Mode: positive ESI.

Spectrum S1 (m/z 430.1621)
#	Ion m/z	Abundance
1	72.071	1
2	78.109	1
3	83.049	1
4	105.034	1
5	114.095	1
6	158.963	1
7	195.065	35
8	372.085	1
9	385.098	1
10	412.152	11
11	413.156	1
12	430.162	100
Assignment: C24H25NNaO5+; most likely C24H25NO5 as [M+Na]+. No structure assigned. Retention time: 9.4 min.
Annotated peaks: 430.162: C24H25NNaO5+ (precursor); 412.152: C24H23NNaO4+ (H2O lost); 195.065: C10H11O4+

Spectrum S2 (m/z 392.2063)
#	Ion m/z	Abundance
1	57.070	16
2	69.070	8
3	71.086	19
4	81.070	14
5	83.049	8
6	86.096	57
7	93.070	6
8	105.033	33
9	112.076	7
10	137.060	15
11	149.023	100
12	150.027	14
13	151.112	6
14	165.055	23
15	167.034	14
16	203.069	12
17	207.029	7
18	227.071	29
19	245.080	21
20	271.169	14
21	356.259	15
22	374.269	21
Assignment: Ion formula C21H30NO6+; adduct and structure open. Retention time: 9.4 min.
Annotated peaks: 271.169: C18H23O2+ (C3H7NO4 lost); 245.080: C14H13O4+ (C7H17NO2 lost); 207.029: C10H7O5+ (C11H23NO lost); 203.069: C12H11O3+ (C9H19NO3 lost); 167.034: C8H7O4+; 165.055: C9H9O3+; 151.112: C10H15O+; 149.023: C8H5O3+; 137.060: C8H9O2+; 105.033: C7H5O+; 93.070: C7H9+; 83.049: C5H7O+; 81.070: C6H9+; 71.086: C5H11+; 69.070: C5H9+; 57.070: C4H9+

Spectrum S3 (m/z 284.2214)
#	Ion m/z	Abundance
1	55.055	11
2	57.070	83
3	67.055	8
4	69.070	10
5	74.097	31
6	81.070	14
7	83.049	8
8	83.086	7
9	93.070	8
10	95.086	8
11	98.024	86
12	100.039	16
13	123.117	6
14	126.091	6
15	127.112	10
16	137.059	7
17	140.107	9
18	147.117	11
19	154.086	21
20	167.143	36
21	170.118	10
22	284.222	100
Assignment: Ion formula C16H30NO3+; adduct and structure open. Retention time: 9.4 min.
Annotated peaks: 284.222: C16H30NO3+ (precursor); 170.118: C9H16NO2+ (C7H14O lost); 167.143: C11H19O+ (C5H11NO2 lost); 154.086: C8H12NO2+ (C8H18O lost); 147.117: C11H15+ (C5H15NO3 lost); 140.107: C8H14NO+ (C8H16O2 lost); 137.059: C8H9O2+ (C8H21NO lost); 127.112: C8H15O+ (C8H15NO2 lost); 126.091: C7H12NO+ (C9H18O2 lost); 123.117: C9H15+ (C7H15NO3 lost); 100.039: C4H6NO2+ (C12H24O lost); 98.024: C4H4NO2+ (C12H26O lost); 95.086: C7H11+ (C9H19NO3 lost); 93.070: C7H9+ (C9H21NO3 lost); 83.086: C6H11+; 83.049: C5H7O+; 81.070: C6H9+; 74.097: C4H12N+; 69.070: C5H9+; 67.055: C5H7+; 57.070: C4H9+; 55.055: C4H7+

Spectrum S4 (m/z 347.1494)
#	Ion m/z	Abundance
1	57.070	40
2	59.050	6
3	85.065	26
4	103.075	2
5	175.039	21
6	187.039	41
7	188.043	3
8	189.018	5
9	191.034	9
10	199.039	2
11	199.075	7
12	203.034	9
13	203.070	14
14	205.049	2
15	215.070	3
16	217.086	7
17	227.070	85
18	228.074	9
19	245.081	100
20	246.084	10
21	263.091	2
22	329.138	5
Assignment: Ion formula C19H23O6+; adduct and structure open. Likely class: Coumarins and derivatives. Retention time: 9.4 min.
Annotated peaks: 329.138: C19H21O5+ (H2O lost); 245.081: C14H13O4+ (C5H10O2 lost); 227.070: C14H11O3+ (C5H12O3 lost); 217.086: C13H13O3+ (C6H10O3 lost); 203.070: C12H11O3+ (C7H12O3 lost); 203.034: C11H7O4+ (C8H16O2 lost); 199.075: C13H11O2+ (C6H12O4 lost); 191.034: C10H7O4+ (C9H16O2 lost); 187.039: C11H7O3+ (C8H16O3 lost); 175.039: C10H7O3+ (C9H16O3 lost); 85.065: C5H9O+; 59.050: C3H7O+; 57.070: C4H9+

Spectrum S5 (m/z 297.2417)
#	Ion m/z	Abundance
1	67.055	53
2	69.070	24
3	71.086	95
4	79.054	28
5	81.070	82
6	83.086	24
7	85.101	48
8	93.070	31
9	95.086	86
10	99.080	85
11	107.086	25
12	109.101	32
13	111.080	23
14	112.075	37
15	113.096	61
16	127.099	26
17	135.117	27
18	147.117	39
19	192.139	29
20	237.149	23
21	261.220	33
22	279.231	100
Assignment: Ion formula C18H33O3+; adduct and structure open. Retention time: 9.4 min.
Annotated peaks: 279.231: C18H31O2+ (H2O lost); 261.220: C18H29O+ (2 H2O lost); 147.117: C11H15+ (C7H18O3 lost); 135.117: C10H15+ (C8H18O3 lost); 113.096: C7H13O+ (C11H20O2 lost); 111.080: C7H11O+ (C11H22O2 lost); 109.101: C8H13+ (C10H20O3 lost); 107.086: C8H11+ (C10H22O3 lost); 99.080: C6H11O+ (C12H22O2 lost); 95.086: C7H11+; 93.070: C7H9+; 85.101: C6H13+; 83.086: C6H11+; 81.070: C6H9+; 79.054: C6H7+; 71.086: C5H11+; 69.070: C5H9+; 67.055: C5H7+

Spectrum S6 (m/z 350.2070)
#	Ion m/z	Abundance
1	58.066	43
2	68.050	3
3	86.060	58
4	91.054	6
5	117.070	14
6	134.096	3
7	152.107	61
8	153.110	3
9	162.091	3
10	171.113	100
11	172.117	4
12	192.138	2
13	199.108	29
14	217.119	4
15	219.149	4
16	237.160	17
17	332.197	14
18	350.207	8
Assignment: Ion formula C18H28N3O4+; adduct and structure open. Retention time: 9.5 min.
Annotated peaks: 350.207: C18H28N3O4+ (precursor); 332.197: C18H26N3O3+ (H2O lost); 237.160: C13H21N2O2+ (C5H7NO2 lost); 217.119: C9H17N2O4+ (C9H11N lost); 199.108: C9H15N2O3+ (C9H13NO lost); 171.113: C8H15N2O2+ (C10H13NO2 lost); 152.107: C9H14NO+ (C9H14N2O3 lost); 117.070: C9H9+; 91.054: C7H7+; 86.060: C4H8NO+; 58.066: C3H8N+

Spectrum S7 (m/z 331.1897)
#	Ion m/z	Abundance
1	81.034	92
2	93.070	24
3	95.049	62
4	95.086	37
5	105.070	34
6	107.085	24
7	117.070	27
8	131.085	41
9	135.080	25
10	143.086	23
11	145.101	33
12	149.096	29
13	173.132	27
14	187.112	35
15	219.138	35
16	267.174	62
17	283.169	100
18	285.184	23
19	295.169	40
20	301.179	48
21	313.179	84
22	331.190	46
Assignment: Ion formula C20H27O4+; adduct and structure open. Retention time: 9.5 min.
Annotated peaks: 331.190: C20H27O4+ (precursor); 313.179: C20H25O3+ (H2O lost); 301.179: C19H25O3+ (CH2O lost); 295.169: C20H23O2+ (2 H2O lost); 285.184: C19H25O2+ (CH2O2 lost); 283.169: C19H23O2+ (CH4O2 lost); 267.174: C19H23O+ (CH2O2 + H2O lost); 219.138: C14H19O2+ (C6H8O2 lost); 187.112: C13H15O+ (C7H12O3 lost); 173.132: C13H17+ (C7H10O4 lost); 149.096: C10H13O+ (C10H14O3 lost); 145.101: C11H13+ (C9H14O4 lost); 143.086: C11H11+ (C9H16O4 lost); 135.080: C9H11O+ (C11H16O3 lost); 131.085: C10H11+; 117.070: C9H9+; 107.085: C8H11+; 105.070: C8H9+; 95.086: C7H11+; 95.049: C6H7O+; 93.070: C7H9+; 81.034: C5H5O+
Candidates for C20H26O4 [M+H]+, with the chance of each: Dehydrohautriwaic acid, CC1CCC2(CO)C(C(=O)O)=CC=CC2C1(C)CCc1ccoc1, p=11%; something else, p=89%

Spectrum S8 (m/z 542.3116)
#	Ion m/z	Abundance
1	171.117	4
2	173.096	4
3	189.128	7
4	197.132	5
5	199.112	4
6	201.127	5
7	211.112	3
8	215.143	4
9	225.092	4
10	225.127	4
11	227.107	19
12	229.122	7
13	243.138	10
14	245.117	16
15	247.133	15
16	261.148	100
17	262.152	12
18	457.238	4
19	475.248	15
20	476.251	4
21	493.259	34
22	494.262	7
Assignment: C31H44NO7+; most likely C31H40O7 as [M+NH4]+. No structure assigned. Retention time: 9.5 min.
Annotated peaks: 493.259: C30H37O6+ (CH7NO lost); 475.248: C30H35O5+ (CH9NO2 lost); 457.238: C30H33O4+ (CH11NO3 lost); 261.148: C16H21O3+; 247.133: C15H19O3+; 245.117: C15H17O3+; 243.138: C16H19O2+; 229.122: C15H17O2+; 227.107: C15H15O2+; 225.127: C16H17O+; 215.143: C15H19O+; 201.127: C14H17O+; 199.112: C14H15O+; 197.132: C15H17+; 189.128: C13H17O+; 173.096: C12H13O+; 171.117: C13H15+

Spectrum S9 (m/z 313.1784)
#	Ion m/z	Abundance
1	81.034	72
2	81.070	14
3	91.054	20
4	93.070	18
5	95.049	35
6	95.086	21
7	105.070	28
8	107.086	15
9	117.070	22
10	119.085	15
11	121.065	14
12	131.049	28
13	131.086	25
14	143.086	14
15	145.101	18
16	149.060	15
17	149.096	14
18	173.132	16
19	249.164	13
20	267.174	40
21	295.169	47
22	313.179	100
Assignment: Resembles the [M+H]+ spectrum of 1-Naphthalenecarboxylic acid, 5-[2-(3-furanyl)ethyl]decahydro-1,4a-dimethyl-6-methylene-, (1S,4aS,5R)- (C=C1CCC2C(C)(C(=O)O)CCCC2(C)C1CCc1ccoc1, m/z 317.2111); the precursor differs by -H4. Likely C20H24O3, observed as [M+H]+. The link is tentative. Possibly an in-source product of S7. Retention time: 9.5 min.
Annotated peaks: 313.179: C20H25O3+ (precursor); 295.169: C20H23O2+ (H2O lost); 267.174: C19H23O+ (CH2O2 lost); 249.164: C19H21+ (CH2O2 + H2O lost); 173.132: C13H17+ (C7H8O3 lost); 149.096: C10H13O+ (C10H12O2 lost); 145.101: C11H13+ (C9H12O3 lost); 143.086: C11H11+ (C9H14O3 lost); 131.086: C10H11+ (C10H14O3 lost); 131.049: C9H7O+ (C11H18O2 lost); 121.065: C8H9O+ (C12H16O2 lost); 119.085: C9H11+ (C11H14O3 lost); 117.070: C9H9+ (C11H16O3 lost); 107.086: C8H11+; 105.070: C8H9+; 95.086: C7H11+; 95.049: C6H7O+; 93.070: C7H9+; 91.054: C7H7+; 81.070: C6H9+; 81.034: C5H5O+

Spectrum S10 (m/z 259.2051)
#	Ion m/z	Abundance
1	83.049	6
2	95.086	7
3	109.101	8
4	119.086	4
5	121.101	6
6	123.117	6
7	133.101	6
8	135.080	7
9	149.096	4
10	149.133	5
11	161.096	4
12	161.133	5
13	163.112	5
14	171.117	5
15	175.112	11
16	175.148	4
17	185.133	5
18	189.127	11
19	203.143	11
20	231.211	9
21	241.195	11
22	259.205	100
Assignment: Ion formula C18H27O+; adduct and structure open. Retention time: 9.5 min.
Annotated peaks: 259.205: C18H27O+ (precursor); 241.195: C18H25+ (H2O lost); 231.211: C17H27+ (CO lost); 203.143: C14H19O+ (C4H8 lost); 189.127: C13H17O+ (C5H10 lost); 185.133: C14H17+ (C4H10O lost); 175.148: C13H19+ (C5H8O lost); 175.112: C12H15O+ (C6H12 lost); 171.117: C13H15+ (C5H12O lost); 163.112: C11H15O+ (C7H12 lost); 161.133: C12H17+ (C6H10O lost); 161.096: C11H13O+ (C7H14 lost); 149.133: C11H17+ (C7H10O lost); 149.096: C10H13O+ (C8H14 lost); 135.080: C9H11O+ (C9H16 lost); 133.101: C10H13+ (C8H14O lost); 123.117: C9H15+ (C9H12O lost); 121.101: C9H13+ (C9H14O lost); 119.086: C9H11+ (C9H16O lost); 109.101: C8H13+ (C10H14O lost); 95.086: C7H11+ (C11H16O lost); 83.049: C5H7O+ (C13H20 lost)

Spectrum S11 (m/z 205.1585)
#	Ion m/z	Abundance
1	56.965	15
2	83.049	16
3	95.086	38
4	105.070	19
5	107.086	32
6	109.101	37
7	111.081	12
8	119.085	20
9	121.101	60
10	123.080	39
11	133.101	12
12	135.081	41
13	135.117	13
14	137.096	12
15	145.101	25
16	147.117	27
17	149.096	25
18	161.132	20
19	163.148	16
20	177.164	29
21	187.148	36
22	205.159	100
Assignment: Ion formula C14H21O+; adduct and structure open. Retention time: 9.5 min.
Annotated peaks: 205.159: C14H21O+ (precursor); 187.148: C14H19+ (H2O lost); 177.164: C13H21+ (CO lost); 163.148: C12H19+ (C2H2O lost); 161.132: C12H17+ (C2H4O lost); 149.096: C10H13O+ (C4H8 lost); 147.117: C11H15+ (C3H6O lost); 145.101: C11H13+ (C3H8O lost); 137.096: C9H13O+ (C5H8 lost); 135.117: C10H15+ (C4H6O lost); 135.081: C9H11O+ (C5H10 lost); 133.101: C10H13+ (C4H8O lost); 123.080: C8H11O+ (C6H10 lost); 121.101: C9H13+ (C5H8O lost); 119.085: C9H11+ (C5H10O lost); 111.081: C7H11O+ (C7H10 lost); 109.101: C8H13+ (C6H8O lost); 107.086: C8H11+ (C6H10O lost); 105.070: C8H9+ (C6H12O lost); 95.086: C7H11+ (C7H10O lost); 83.049: C5H7O+ (C9H14 lost)

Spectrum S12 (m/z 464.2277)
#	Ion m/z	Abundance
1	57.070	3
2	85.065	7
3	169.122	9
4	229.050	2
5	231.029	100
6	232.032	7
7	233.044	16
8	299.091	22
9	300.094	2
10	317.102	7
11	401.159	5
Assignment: C24H34NO8+; most likely C24H30O8 as [M+NH4]+. No structure assigned. Likely class: Coumarins and derivatives. Retention time: 9.6 min.
Annotated peaks: 401.159: C22H25O7+ (C2H9NO lost); 317.102: C17H17O6+ (C7H17NO2 lost); 233.044: C12H9O5+; 231.029: C12H7O5+; 169.122: C10H17O2+; 85.065: C5H9O+
Candidates for C24H30O8 [M+NH4]+, with the chance of each: CCOC(C)(C)C(COc1c2occc2c(OC)c2ccc(=O)oc12)OC(=O)CC(C)C (in silico), p=22%; something else, p=78%

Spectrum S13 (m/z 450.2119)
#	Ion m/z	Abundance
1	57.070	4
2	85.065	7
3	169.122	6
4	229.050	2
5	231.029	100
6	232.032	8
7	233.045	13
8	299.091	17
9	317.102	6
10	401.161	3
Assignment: C23H32NO8+; most likely C23H28O8 as [M+NH4]+. No structure assigned. Likely class: Coumarins and derivatives. Retention time: 9.6 min.
Annotated peaks: 317.102: C17H17O6+ (C6H15NO2 lost); 233.045: C12H9O5+; 231.029: C12H7O5+; 169.122: C10H17O2+; 85.065: C5H9O+
Candidates for C23H28O8 [M+NH4]+, with the chance of each: COc1c2ccoc2c(OCC(OC(=O)CC(C)C)C(C)(C)OC)c2oc(=O)ccc12 (in silico), p=19%; something else, p=81%

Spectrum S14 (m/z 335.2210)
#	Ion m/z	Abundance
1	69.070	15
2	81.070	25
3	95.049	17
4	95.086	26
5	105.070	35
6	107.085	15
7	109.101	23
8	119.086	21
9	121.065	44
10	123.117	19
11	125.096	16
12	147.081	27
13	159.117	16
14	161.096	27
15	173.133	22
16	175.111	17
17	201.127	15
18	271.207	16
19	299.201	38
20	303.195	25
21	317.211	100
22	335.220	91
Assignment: Ion formula C20H31O4+; adduct and structure open. Retention time: 9.6 min.
Annotated peaks: 335.220: C20H31O4+ (precursor); 317.211: C20H29O3+ (H2O lost); 303.195: C19H27O3+ (CH4O lost); 299.201: C20H27O2+ (2 H2O lost); 271.207: C19H27O+ (CH2O2 + H2O lost); 201.127: C14H17O+ (C6H14O3 lost); 175.111: C12H15O+ (C8H16O3 lost); 173.133: C13H17+ (C7H14O4 lost); 161.096: C11H13O+ (C9H18O3 lost); 159.117: C12H15+ (C8H16O4 lost); 147.081: C10H11O+ (C10H20O3 lost); 125.096: C8H13O+; 123.117: C9H15+; 121.065: C8H9O+; 119.086: C9H11+; 109.101: C8H13+; 107.085: C8H11+; 105.070: C8H9+; 95.086: C7H11+; 95.049: C6H7O+; 81.070: C6H9+; 69.070: C5H9+
Candidates for C20H30O4 [M+H]+, with the chance of each: C=C1C(=O)C(O)=CC2C1(C)CCC(C)C2(C)CCC(C)CC(=O)O, p=10%; CC1=CC(=O)CC2C1(C)CC(=O)C(C)C2(C)CCC(C)CC(=O)O, p=3%; something else, p=87%

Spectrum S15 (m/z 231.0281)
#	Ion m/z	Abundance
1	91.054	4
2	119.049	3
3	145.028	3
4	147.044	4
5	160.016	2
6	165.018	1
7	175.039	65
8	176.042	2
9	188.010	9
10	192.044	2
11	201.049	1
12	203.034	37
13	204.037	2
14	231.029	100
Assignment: Ion formula C12H7O5+; adduct and structure open. Retention time: 9.6 min.
Annotated peaks: 231.029: C12H7O5+ (precursor); 203.034: C11H7O4+ (CO lost); 175.039: C10H7O3+ (C2O2 lost); 147.044: C9H7O2+ (C3O3 lost); 145.028: C9H5O2+ (C3H2O3 lost)

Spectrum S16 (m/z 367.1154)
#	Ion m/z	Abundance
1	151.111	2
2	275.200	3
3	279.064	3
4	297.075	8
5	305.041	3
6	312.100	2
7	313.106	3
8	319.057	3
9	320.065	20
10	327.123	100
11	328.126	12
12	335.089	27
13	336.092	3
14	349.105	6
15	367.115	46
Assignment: Ion formula C19H20NaO6+; adduct and structure open. Retention time: 9.6 min.
Annotated peaks: 367.115: C19H20NaO6+ (precursor); 349.105: C19H18NaO5+ (H2O lost); 335.089: C18H16NaO5+ (CH4O lost); 327.123: C19H19O5+ (HNaO lost)

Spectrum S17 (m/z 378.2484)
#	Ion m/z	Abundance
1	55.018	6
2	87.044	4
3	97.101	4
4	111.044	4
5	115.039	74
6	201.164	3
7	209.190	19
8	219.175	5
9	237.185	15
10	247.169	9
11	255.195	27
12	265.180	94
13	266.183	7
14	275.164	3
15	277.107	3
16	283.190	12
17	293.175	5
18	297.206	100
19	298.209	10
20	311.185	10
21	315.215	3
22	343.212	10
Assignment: C18H32O7, [M+NH4]+, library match (level 2). SMILES CCCCCCCCCCC(C(=O)O)C(O)(CCC(=O)OC)C(=O)O Branching and double-bond position are not determined by this spectrum. (Organic acids and derivatives / Carboxylic acids and derivatives). Retention time: 9.6 min.
Annotated peaks: 343.212: C18H31O6+ (H2O + NH3 lost); 315.215: C17H31O5+ (CH5NO2 lost); 297.206: C17H29O4+ (CH7NO3 lost); 293.175: C17H25O4+ (CH11NO3 lost); 283.190: C16H27O4+ (C2H9NO3 lost); 265.180: C16H25O3+ (C2H11NO4 lost); 255.195: C15H27O3+ (C3H9NO4 lost); 247.169: C16H23O2+ (C2H13NO5 lost); 237.185: C15H25O2+ (C3H11NO5 lost); 219.175: C15H23O+ (C3H13NO6 lost); 209.190: C14H25O+ (C4H11NO6 lost); 115.039: C5H7O3+; 111.044: C6H7O2+; 87.044: C4H7O2+

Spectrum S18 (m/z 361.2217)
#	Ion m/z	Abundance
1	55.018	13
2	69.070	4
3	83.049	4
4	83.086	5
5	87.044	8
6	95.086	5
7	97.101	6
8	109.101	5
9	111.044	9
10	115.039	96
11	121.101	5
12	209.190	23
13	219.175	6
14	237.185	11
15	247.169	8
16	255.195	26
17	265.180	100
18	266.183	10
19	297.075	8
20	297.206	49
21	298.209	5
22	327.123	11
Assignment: C18H32O7, [M+H]+: CCCCCCCCCCC(C(=O)O)C(O)(CCC(=O)OC)C(=O)O or an isomer (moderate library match). Chain isomers are possible. Retention time: 9.7 min.
Annotated peaks: 297.206: C17H29O4+ (CH2O2 + H2O lost); 265.180: C16H25O3+ (C2H8O4 lost); 255.195: C15H27O3+ (C3H6O4 lost); 247.169: C16H23O2+ (C2H10O5 lost); 237.185: C15H25O2+ (C3H8O5 lost); 219.175: C15H23O+ (C3H10O6 lost); 209.190: C14H25O+ (C4H8O6 lost); 121.101: C9H13+; 115.039: C5H7O3+; 111.044: C6H7O2+; 95.086: C7H11+; 87.044: C4H7O2+; 83.049: C5H7O+

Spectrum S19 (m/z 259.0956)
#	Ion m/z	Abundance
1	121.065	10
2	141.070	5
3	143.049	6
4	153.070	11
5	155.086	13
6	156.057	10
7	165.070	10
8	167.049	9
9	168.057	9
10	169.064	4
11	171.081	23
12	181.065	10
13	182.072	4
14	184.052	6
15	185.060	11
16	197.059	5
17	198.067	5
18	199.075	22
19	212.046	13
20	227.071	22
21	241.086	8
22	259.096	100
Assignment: Ion formula C15H15O4+; adduct and structure open. Retention time: 9.7 min.
Annotated peaks: 259.096: C15H15O4+ (precursor); 241.086: C15H13O3+ (H2O lost); 227.071: C14H11O3+ (CH4O lost); 212.046: C13H8O3+•; 199.075: C13H11O2+ (C2H4O2 lost); 198.067: C13H10O2+•; 197.059: C13H9O2+ (C2H6O2 lost); 185.060: C12H9O2+ (C3H6O2 lost); 184.052: C12H8O2+•; 182.072: C13H10O+•; 181.065: C13H9O+ (C2H6O3 lost); 171.081: C12H11O+ (C3H4O3 lost); 169.064: C12H9O+ (C3H6O3 lost); 168.057: C12H8O+•; 167.049: C12H7O+ (C3H8O3 lost); 165.070: C13H9+ (C2H6O4 lost); 156.057: C11H8O+•; 155.086: C12H11+ (C3H4O4 lost); 153.070: C12H9+ (C3H6O4 lost); 143.049: C10H7O+ (C5H8O3 lost); 141.070: C11H9+ (C4H6O4 lost); 121.065: C8H9O+ (C7H6O3 lost)

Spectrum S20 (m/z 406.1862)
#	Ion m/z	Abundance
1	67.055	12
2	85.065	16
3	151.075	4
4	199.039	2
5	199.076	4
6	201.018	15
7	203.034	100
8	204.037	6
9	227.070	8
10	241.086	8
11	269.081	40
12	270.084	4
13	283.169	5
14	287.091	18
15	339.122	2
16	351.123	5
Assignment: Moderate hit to Heraclenol 2'-(3-methylbutanoate), CC(C)CC(=O)OC(COc1c2occc2cc2ccc(=O)oc12)C(C)(C)O; C21H24O7 as [M+NH4]+. The formula is firmer than the structure. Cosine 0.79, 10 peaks. Retention time: 9.7 min.
Annotated peaks: 287.091: C16H15O5+ (C5H13NO2 lost); 241.086: C15H13O3+ (C6H15NO4 lost); 227.070: C14H11O3+ (C7H17NO4 lost); 203.034: C11H7O4+; 199.076: C13H11O2+; 199.039: C12H7O3+; 85.065: C5H9O+

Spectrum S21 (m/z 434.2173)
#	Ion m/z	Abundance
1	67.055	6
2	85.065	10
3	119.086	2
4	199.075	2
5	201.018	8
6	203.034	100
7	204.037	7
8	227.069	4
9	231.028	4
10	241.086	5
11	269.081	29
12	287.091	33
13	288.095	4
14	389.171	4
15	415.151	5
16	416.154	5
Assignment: C23H32NO7+; most likely C23H28O7 as [M+NH4]+. No structure assigned. Retention time: 9.7 min.
Annotated peaks: 287.091: C16H15O5+ (C7H17NO2 lost); 241.086: C15H13O3+ (C8H19NO4 lost); 231.028: C12H7O5+; 227.069: C14H11O3+; 203.034: C11H7O4+; 85.065: C5H9O+; 67.055: C5H7+
Candidates for C23H28O7 [M+NH4]+, with the chance of each: CCOC(C)(C)C(COc1c2occc2cc2ccc(=O)oc12)OC(=O)CC(C)C (in silico), p=17%; something else, p=83%

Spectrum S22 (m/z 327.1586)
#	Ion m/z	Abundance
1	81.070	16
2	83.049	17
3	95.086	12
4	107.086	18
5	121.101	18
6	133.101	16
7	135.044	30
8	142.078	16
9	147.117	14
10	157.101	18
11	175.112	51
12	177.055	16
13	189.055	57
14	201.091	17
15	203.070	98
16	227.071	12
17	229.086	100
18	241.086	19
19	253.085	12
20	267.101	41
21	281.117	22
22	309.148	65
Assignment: Ion formula C20H23O4+; adduct and structure open. Retention time: 9.8 min.
Annotated peaks: 309.148: C20H21O3+ (H2O lost); 281.117: C18H17O3+ (C2H6O lost); 267.101: C17H15O3+ (C3H8O lost); 253.085: C16H13O3+ (C4H10O lost); 241.086: C15H13O3+ (C5H10O lost); 229.086: C14H13O3+ (C6H10O lost); 227.071: C14H11O3+ (C6H12O lost); 203.070: C12H11O3+ (C8H12O lost); 201.091: C13H13O2+ (C7H10O2 lost); 189.055: C11H9O3+ (C9H14O lost); 177.055: C10H9O3+ (C10H14O lost); 175.112: C12H15O+ (C8H8O3 lost); 157.101: C12H13+ (C8H10O4 lost); 147.117: C11H15+ (C9H8O4 lost); 142.078: C11H10+•; 135.044: C8H7O2+ (C12H16O2 lost); 133.101: C10H13+ (C10H10O4 lost); 121.101: C9H13+; 107.086: C8H11+; 95.086: C7H11+; 83.049: C5H7O+; 81.070: C6H9+

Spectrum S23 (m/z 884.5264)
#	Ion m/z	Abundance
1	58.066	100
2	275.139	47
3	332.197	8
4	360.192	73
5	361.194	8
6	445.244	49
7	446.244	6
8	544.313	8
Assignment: No annotation. Retention time: 9.8 min.

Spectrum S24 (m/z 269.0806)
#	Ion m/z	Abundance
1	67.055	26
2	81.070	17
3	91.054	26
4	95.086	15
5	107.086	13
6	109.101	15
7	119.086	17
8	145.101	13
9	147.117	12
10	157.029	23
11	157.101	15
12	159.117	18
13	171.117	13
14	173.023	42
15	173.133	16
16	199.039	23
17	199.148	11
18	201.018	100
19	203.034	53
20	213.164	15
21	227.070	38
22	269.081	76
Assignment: Ion formula C16H13O4+; adduct and structure open. Likely class: Coumarins and derivatives. Retention time: 9.8 min.
Annotated peaks: 269.081: C16H13O4+ (precursor); 227.070: C14H11O3+ (C2H2O lost); 203.034: C11H7O4+ (C5H6 lost); 199.039: C12H7O3+ (C4H6O lost); 91.054: C7H7+ (C9H6O4 lost); 67.055: C5H7+

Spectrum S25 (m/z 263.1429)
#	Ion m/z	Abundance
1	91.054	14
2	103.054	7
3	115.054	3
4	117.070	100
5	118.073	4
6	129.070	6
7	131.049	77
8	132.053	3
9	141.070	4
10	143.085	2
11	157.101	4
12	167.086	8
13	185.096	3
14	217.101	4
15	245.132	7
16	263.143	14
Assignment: Ion formula C19H19O+; adduct and structure open. Retention time: 9.8 min.
Annotated peaks: 263.143: C19H19O+ (precursor); 245.132: C19H17+ (H2O lost); 167.086: C13H11+ (C6H8O lost); 157.101: C12H13+ (C7H6O lost); 141.070: C11H9+ (C8H10O lost); 131.049: C9H7O+ (C10H12 lost); 129.070: C10H9+ (C9H10O lost); 117.070: C9H9+ (C10H10O lost); 103.054: C8H7+ (C11H12O lost); 91.054: C7H7+ (C12H12O lost)
Candidates, with the chance of each: O=C(C=Cc1ccccc1)CCC=Cc1ccccc1 as [M+H]+ (in silico), p=15%; 5-hydroxy-1,7-diphenylhept-1-en-3-one, O=C(C=Cc1ccccc1)CC(O)CCc1ccccc1 as [M+H-H2O]+, p=7%; something else, p=78%

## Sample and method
Instrument: Q-Exactive plus
Preparation in this study: Standard mixtures injected at 5 or 25 uL on Q-Exactive Plus; MS1 resolution 17K or 35K; data-dependent MS2 TOP4 or TOP8.
Material: NIH standard mixture
Method: MS1 resolution 17K, TOP8
Dose: concentration level 1
Run type: standard
Study: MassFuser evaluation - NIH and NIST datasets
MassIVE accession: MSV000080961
